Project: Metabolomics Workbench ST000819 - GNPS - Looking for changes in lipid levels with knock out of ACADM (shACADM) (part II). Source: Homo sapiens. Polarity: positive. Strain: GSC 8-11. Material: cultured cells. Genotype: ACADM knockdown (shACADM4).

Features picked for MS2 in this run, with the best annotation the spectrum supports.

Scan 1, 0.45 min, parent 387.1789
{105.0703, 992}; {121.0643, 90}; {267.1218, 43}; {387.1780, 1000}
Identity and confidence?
Ion C22H27O6+, likely [M+H]+ of C22H26O6; structure open. (p = 0.91).
Peak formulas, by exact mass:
- 387.1780: C22H27O6+ (precursor)
- 267.1218: C14H19O5+ (loss of C8H8O)
- 121.0643: C8H9O+
- 105.0703: C8H9+
Candidates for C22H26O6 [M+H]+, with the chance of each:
- Cc1ccc(C2OC3COC(c4ccc(C)cc4)OC3C(C(O)CO)O2)cc1, p=51%
- Cc1ccc(C2OCC(C3OC(c4ccc(C)cc4)OC3C(O)CO)O2)cc1, p=5%
- Cc1ccc(C2OCC(C(O)C(O)C3COC(c4ccc(C)cc4)O3)O2)cc1, p=4%
- none of these, p=40%

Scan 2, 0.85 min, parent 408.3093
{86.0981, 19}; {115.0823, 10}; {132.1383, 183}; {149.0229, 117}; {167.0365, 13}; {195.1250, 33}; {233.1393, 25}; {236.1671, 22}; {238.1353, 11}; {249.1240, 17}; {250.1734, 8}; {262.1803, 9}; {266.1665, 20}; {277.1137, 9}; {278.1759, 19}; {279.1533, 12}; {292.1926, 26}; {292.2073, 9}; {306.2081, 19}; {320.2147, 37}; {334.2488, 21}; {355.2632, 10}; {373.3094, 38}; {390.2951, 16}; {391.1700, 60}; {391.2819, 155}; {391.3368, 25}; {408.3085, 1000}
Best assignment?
Composition C24H42NO4+; not identified further. (p = 0.97).
Peak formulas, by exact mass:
- 408.3085: C24H42NO4+ (precursor)
- 391.2819: C24H39O4+ (loss of NH3)
- 355.2632: C24H35O2+ (loss of 2 H2O + NH3)
- 334.2488: C21H34O3+•
- 292.2073: C21H26N+ (loss of C3H16O4)
- 278.1759: C16H24NO3+ (loss of C8H18O)
- 262.1803: C16H24NO2+ (loss of C8H18O2)
- 233.1393: C14H19NO2+•
- 195.1250: C11H17NO2+•
- 149.0229: C8H5O3+
- 132.1383: C7H18NO+

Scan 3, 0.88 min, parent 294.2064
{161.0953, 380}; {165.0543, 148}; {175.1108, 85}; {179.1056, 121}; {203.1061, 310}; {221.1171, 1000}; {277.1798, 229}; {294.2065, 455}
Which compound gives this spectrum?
Composition C17H28NO3+; not identified further. Likely class: Benzene and substituted derivatives. (p = 1.00).
Peak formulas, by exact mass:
- 294.2065: C17H28NO3+ (precursor)
- 277.1798: C17H25O3+ (loss of NH3)
- 221.1171: C13H17O3+ (loss of C4H11N)
- 179.1056: C11H15O2+ (loss of C6H13NO)
- 175.1108: C12H15O+ (loss of C5H13NO2)
- 165.0543: C9H9O3+ (loss of C8H19N)
- 161.0953: C11H13O+ (loss of C6H15NO2)

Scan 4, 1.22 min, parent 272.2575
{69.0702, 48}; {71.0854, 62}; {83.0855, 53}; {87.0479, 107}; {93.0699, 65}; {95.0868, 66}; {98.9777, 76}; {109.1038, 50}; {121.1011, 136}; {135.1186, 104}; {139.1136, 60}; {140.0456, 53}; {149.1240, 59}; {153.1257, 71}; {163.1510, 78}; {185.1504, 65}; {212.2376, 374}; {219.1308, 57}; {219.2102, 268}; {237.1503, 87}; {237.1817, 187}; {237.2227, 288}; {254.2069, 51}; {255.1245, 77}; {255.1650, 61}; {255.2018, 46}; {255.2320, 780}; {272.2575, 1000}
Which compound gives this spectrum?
Composition C16H34NO2+; not identified further. (p = 0.99).
Peak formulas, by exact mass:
- 272.2575: C16H34NO2+ (precursor)
- 255.2320: C16H31O2+ (loss of NH3)
- 219.2102: C16H27+ (loss of 2 H2O + NH3)
- 212.2376: C14H30N+ (loss of C2H4O2)
- 121.1011: C9H13+ (loss of C7H21NO2)
- 93.0699: C7H9+ (loss of C9H25NO2)
- 83.0855: C6H11+ (loss of C10H23NO2)
- 71.0854: C5H11+
- 69.0702: C5H9+
Candidates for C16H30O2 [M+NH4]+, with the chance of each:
- 5-Dodecyldihydro-2(3H)-furanone, CCCCCCCCCCCCC1CCC(=O)O1, p=30%
- 5-hexadecanolide, CCCCCCCCCCCC1CCCC(=O)O1, p=6%
- 5-heptyl-3-pentyloxolan-2-one, CCCCCCCC1CC(CCCCC)C(=O)O1, p=5%
- none of these, p=59%

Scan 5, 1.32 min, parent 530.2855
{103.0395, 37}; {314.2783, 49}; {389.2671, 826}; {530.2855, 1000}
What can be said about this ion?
Composition C26H45NO8P+; not identified further. Likely class: Glycerophospholipids. (p = 0.97).
Peak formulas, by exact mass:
- 530.2855: C26H45NO8P+ (precursor)
- 389.2671: C24H37O4+ (loss of C2H8NO4P)
- 103.0395: C4H7O3+

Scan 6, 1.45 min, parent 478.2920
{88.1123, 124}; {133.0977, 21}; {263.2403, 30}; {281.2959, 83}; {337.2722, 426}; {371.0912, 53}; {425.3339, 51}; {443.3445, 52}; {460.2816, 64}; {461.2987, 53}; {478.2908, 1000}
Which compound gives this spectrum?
Lipid: LPE 18:2 (C23H44NO7P, [M+H]+).
Peak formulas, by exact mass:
- 478.2908: C23H45NO7P+ (precursor)
- 460.2816: C23H43NO6P+ (loss of H2O)
- 337.2722: C21H37O3+ (loss of C2H8NO4P)
- 88.1123: C5H14N+

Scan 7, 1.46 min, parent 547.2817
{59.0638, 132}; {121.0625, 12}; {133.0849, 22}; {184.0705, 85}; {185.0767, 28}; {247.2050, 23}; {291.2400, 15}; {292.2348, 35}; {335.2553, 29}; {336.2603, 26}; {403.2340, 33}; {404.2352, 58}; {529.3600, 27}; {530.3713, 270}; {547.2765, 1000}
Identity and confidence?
Not annotated.

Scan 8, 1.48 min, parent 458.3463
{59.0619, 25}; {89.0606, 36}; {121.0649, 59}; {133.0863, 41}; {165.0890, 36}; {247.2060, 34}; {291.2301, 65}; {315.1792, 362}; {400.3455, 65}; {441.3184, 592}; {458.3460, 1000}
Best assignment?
Ion C25H48NO6+, likely [M+NH4]+ of C25H44O6; structure open. Likely class: Benzene and substituted derivatives. (p = 0.99).
Peak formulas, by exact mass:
- 458.3460: C25H48NO6+ (precursor)
- 441.3184: C25H45O6+ (loss of NH3)
- 315.1792: C16H27O6+ (loss of C9H21N)
- 247.2060: C17H27O+
- 121.0649: C8H9O+
Candidates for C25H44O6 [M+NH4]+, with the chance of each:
- CCCCCCC(C)(C)c1ccc(OCCOCCOCCOCCOCCO)cc1, p=50%
- CCCCCCCCCc1ccc(OCCOCCOCCOCCOCCO)cc1, p=6%
- CCC(C)CCC(CC)c1ccc(OCCOCCOCCOCCOCCO)cc1, p=4%
- CCCCCC(C)(CC)c1ccc(OCCOCCOCCOCCOCCO)cc1, p=4%
- none of these, p=36%

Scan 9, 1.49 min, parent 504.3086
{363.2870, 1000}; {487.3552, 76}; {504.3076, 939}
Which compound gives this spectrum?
lysophosphatidylethanolamine; LPE 20:3; C25H46NO7P; [M+H]+.
Peak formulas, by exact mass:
- 504.3076: C25H47NO7P+ (precursor)
- 363.2870: C23H39O3+ (loss of C2H8NO4P)

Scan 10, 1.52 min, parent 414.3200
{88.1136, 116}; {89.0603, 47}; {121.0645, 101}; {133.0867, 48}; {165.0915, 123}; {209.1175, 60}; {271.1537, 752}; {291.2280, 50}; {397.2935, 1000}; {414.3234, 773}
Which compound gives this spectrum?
Composition C23H44NO5+; not identified further. (p = 1.00).
Peak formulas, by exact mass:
- 414.3234: C23H44NO5+ (precursor)
- 397.2935: C23H41O5+ (loss of NH3)
- 271.1537: C14H23O5+ (loss of C9H21N)
- 209.1175: C12H17O3+
- 165.0915: C10H13O2+
- 121.0645: C8H9O+

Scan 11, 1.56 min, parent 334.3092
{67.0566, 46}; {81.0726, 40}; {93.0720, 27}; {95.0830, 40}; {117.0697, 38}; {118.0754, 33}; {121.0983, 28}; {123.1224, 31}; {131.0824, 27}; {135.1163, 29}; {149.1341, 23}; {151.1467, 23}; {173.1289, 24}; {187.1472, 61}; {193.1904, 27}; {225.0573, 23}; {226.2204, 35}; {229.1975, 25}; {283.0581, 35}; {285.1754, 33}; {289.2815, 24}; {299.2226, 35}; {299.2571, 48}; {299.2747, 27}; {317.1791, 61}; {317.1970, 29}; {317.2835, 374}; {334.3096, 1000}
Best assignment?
Composition C22H40NO+; not identified further. (p = 0.97).
Peak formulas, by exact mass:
- 334.3096: C22H40NO+ (precursor)
- 317.2835: C22H37O+ (loss of NH3)
- 299.2747: C22H35+ (loss of H2O + NH3)
- 135.1163: C10H15+ (loss of C12H25NO)
- 117.0697: C9H9+

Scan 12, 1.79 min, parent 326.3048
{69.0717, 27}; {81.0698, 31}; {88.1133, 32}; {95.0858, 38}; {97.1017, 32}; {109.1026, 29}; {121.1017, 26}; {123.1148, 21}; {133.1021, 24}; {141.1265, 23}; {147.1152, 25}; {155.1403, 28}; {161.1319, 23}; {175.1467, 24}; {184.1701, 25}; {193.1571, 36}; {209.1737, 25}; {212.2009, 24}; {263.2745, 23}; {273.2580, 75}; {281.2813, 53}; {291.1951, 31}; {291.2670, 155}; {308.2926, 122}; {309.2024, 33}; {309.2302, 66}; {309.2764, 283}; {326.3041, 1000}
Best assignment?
Composition C20H40NO2+; not identified further. (p = 1.00).
Peak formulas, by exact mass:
- 326.3041: C20H40NO2+ (precursor)
- 309.2764: C20H37O2+ (loss of NH3)
- 308.2926: C20H38NO+ (loss of H2O)
- 291.2670: C20H35O+ (loss of H2O + NH3)
- 273.2580: C20H33+ (loss of 2 H2O + NH3)
- 263.2745: C19H35+ (loss of CH5NO2)
- 212.2009: C13H26NO+ (loss of C7H14O)
- 184.1701: C11H22NO+ (loss of C9H18O)
- 175.1467: C13H19+ (loss of C7H21NO2)
- 161.1319: C12H17+ (loss of C8H23NO2)
- 141.1265: C9H17O+ (loss of C11H23NO)
- 121.1017: C9H13+
- 97.1017: C7H13+
- 95.0858: C7H11+
- 81.0698: C6H9+

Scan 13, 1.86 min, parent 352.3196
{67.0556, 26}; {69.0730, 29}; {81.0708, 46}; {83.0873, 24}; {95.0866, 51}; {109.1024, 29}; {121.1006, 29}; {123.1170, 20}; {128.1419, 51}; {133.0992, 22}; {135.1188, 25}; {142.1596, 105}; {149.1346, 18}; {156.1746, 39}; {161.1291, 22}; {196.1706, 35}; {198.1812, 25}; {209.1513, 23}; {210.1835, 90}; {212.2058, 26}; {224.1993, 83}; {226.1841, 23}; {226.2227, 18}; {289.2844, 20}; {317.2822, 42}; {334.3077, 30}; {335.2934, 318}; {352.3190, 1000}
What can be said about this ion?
Composition C22H42NO2+; not identified further. (p = 0.95).
Peak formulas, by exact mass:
- 352.3190: C22H42NO2+ (precursor)
- 335.2934: C22H39O2+ (loss of NH3)
- 334.3077: C22H40NO+ (loss of H2O)
- 317.2822: C22H37O+ (loss of H2O + NH3)
- 224.1993: C14H26NO+ (loss of C8H16O)
- 196.1706: C12H22NO+ (loss of C10H20O)
- 156.1746: C10H22N+ (loss of C12H20O2)
- 142.1596: C9H20N+
- 123.1170: C9H15+
- 121.1006: C9H13+
- 81.0708: C6H9+

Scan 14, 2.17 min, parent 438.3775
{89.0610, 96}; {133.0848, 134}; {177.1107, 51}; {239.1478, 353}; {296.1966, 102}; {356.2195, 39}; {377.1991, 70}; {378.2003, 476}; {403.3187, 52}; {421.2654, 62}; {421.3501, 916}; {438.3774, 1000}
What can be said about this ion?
Ion C23H52NO6+, likely [M+NH4]+ of C23H48O6; structure open. Likely class: Organooxygen compounds. (p = 0.97).
Peak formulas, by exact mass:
- 438.3774: C23H52NO6+ (precursor)
- 421.3501: C23H49O6+ (loss of NH3)
- 239.1478: C10H23O6+ (loss of C13H29N)
Candidates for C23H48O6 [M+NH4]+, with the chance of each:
- 2-[2-[2-[2-(2-tridecoxyethoxy)ethoxy]ethoxy]ethoxy]ethanol, CCCCCCCCCCCCCOCCOCCOCCOCCOCCO, p=40%
- none of these, p=60%

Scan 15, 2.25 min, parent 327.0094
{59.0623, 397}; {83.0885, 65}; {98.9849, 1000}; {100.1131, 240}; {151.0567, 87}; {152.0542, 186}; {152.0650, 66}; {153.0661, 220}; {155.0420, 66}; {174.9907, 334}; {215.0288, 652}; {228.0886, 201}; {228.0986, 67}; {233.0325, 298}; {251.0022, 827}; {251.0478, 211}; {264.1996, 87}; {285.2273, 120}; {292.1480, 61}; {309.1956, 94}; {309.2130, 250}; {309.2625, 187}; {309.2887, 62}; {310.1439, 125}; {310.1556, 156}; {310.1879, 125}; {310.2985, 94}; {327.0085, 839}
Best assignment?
No annotation.

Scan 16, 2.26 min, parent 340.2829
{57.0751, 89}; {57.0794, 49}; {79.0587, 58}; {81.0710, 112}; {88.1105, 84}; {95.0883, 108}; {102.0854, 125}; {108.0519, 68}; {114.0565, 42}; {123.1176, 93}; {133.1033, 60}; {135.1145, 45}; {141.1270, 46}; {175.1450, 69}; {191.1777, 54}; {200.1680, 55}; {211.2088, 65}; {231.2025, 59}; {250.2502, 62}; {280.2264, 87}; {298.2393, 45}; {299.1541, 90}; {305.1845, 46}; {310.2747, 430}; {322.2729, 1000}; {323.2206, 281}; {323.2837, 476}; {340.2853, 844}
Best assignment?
Composition C20H38NO3+; not identified further. (p = 0.97).
Peak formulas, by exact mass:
- 340.2853: C20H38NO3+ (precursor)
- 322.2729: C20H36NO2+ (loss of H2O)
- 310.2747: C19H36NO2+ (loss of CH2O)
- 280.2264: C17H30NO2+ (loss of C3H8O)
- 141.1270: C9H17O+ (loss of C11H21NO2)
- 123.1176: C9H15+

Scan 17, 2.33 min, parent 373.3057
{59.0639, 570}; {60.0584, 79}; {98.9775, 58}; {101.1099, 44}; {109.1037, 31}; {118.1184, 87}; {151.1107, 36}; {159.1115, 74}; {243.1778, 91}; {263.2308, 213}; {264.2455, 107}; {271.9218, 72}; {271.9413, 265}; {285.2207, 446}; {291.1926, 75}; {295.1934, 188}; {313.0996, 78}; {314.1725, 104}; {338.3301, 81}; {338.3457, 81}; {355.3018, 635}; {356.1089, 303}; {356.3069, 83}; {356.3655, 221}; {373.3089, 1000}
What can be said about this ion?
Unknown.

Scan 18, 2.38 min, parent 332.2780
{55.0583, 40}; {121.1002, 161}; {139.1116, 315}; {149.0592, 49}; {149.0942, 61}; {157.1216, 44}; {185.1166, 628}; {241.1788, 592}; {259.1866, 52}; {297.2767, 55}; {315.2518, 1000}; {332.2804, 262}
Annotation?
Composition C18H38NO4+; not identified further. This ion alone may not settle the call. (p = 0.93).
Peak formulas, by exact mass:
- 332.2804: C18H38NO4+ (precursor)
- 315.2518: C18H35O4+ (loss of NH3)
- 157.1216: C9H17O2+ (loss of C9H21NO2)
- 139.1116: C9H15O+ (loss of C9H23NO3)
- 121.1002: C9H13+

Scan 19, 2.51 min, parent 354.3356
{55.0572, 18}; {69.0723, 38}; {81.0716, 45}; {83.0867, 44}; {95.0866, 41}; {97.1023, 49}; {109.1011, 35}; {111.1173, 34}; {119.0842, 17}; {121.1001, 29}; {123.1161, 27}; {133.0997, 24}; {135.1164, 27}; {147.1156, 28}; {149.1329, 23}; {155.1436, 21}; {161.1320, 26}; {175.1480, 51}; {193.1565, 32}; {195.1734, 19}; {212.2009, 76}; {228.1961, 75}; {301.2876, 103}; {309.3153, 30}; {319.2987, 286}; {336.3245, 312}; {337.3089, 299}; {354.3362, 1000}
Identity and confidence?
Composition C22H44NO2+; not identified further. (p = 1.00).
Peak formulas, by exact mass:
- 354.3362: C22H44NO2+ (precursor)
- 337.3089: C22H41O2+ (loss of NH3)
- 336.3245: C22H42NO+ (loss of H2O)
- 319.2987: C22H39O+ (loss of H2O + NH3)
- 309.3153: C21H41O+ (loss of CH3NO)
- 301.2876: C22H37+ (loss of 2 H2O + NH3)
- 228.1961: C13H26NO2+ (loss of C9H18)
- 212.2009: C13H26NO+ (loss of C9H18O)
- 195.1734: C13H23O+ (loss of C9H21NO)
- 175.1480: C13H19+ (loss of C9H25NO2)
- 161.1320: C12H17+ (loss of C10H27NO2)
- 155.1436: C10H19O+ (loss of C12H25NO)
- 149.1329: C11H17+
- 147.1156: C11H15+
- 135.1164: C10H15+
- 123.1161: C9H15+
- 121.1001: C9H13+
- 111.1173: C8H15+
- 109.1011: C8H13+

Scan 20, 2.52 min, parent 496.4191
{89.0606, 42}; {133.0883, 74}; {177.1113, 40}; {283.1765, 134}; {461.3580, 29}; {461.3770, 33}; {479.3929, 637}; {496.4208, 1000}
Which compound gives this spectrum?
Ion C26H58NO7+, likely [M+NH4]+ of C26H54O7; structure open. Likely class: Organooxygen compounds. (p = 0.93).
Peak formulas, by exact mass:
- 496.4208: C26H58NO7+ (precursor)
- 479.3929: C26H55O7+ (loss of NH3)
- 283.1765: C12H27O7+
Candidates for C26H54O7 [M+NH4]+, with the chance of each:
- 3,6,9,12,15,18-Hexaoxadotriacontan-1-ol, CCCCCCCCCCCCCCOCCOCCOCCOCCOCCOCCO, p=30%
- CCCCCCCCCCCCC(C)OCCOCCOCCOCCOCCOCCO (in silico), p=7%
- none of these, p=63%
